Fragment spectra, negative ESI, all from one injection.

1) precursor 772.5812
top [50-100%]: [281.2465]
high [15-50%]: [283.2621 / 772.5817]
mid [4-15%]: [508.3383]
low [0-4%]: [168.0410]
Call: C43H83NO8P-; most likely C43H84NO8P as [M-H]-. No structure assigned. Likely class: Glycerophospholipids. Confidence 0.99. RT = 11.3 min Collision energy 25.
Assigned peaks: 281.2465 C18H33O2-; 283.2621 C18H35O2-; 508.3383 C25H51NO7P-; 772.5817 precursor
Candidates for C43H84NO8P [M-H]-, with the chance of each: PE-NMe2(18:1(11Z)/18:0), CCCCCCC=CCCCCCCCCCC(=O)OCC(COP(=O)(O)OCCN(C)C)OC(=O)CCCCCCCCCCCCCCCCC: 0.07; CCCCCCCCC=CCCCCCCCC(=O)OC(COC(=O)CCCCCCCCCCCCCCCCC)COP(=O)([O-])OC[N+](C)(C)C: 0.04; other: 0.89

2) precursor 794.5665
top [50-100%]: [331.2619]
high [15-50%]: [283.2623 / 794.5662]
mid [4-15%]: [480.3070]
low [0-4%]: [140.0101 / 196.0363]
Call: Lipid: PE 18:0_22:4 (C45H82NO8P, [M-H]-). RT = 11.3 min Collision energy 25.
Assigned peaks: 283.2623 C18H35O2-; 331.2619 C22H35O2-; 480.3070 C23H47NO7P-; 794.5662 precursor

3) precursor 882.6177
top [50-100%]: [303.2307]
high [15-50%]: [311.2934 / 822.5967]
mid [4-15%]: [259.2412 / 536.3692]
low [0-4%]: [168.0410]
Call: Level 3: PC 20:0_20:4 | C48H88NO8P | [M+HCOO]-. RT = 11.3 min Collision energy 25.
Assigned peaks: 259.2412 C19H31-; 303.2307 C20H31O2-; 311.2934 C20H39O2-; 536.3692 C27H55NO7P-; 822.5967 C47H85NO8P- (loss of C2H4O2)

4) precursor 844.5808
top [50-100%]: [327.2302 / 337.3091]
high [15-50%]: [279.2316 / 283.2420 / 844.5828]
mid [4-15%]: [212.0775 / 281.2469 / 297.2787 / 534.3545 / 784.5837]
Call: C49H83NO8P-; most likely C49H84NO8P as [M-H]-. No structure assigned. Likely class: Glycerophospholipids. Confidence 1.00. RT = 11.3 min Collision energy 25.
Assigned peaks: 279.2316 C18H31O2-; 281.2469 C18H33O2-; 327.2302 C22H31O2-; 337.3091 C22H41O2-; 534.3545 C34H48NO4-; 844.5828 precursor

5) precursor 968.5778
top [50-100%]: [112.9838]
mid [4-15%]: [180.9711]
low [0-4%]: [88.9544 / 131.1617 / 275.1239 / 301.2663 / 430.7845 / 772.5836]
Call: The ion is C49H86F3NO12P-. This ion alone may not settle the call. Confidence 0.93. RT = 11.3 min Collision energy 25.
Assigned peaks: 180.9711 CH4F2O6P-

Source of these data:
Acquired on: Thermo Q Exactive Plus Orbitrap
Study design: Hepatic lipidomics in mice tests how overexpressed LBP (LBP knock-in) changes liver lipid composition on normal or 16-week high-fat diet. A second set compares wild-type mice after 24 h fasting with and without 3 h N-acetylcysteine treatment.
Sample metadata: method: negative mode, reversed phase C18; run type: pooled QC; chromatography: Reversed phase; ACQUITY UPLC CSH C18 (100 x 2.1mm,1.7um); material: Liver
Project: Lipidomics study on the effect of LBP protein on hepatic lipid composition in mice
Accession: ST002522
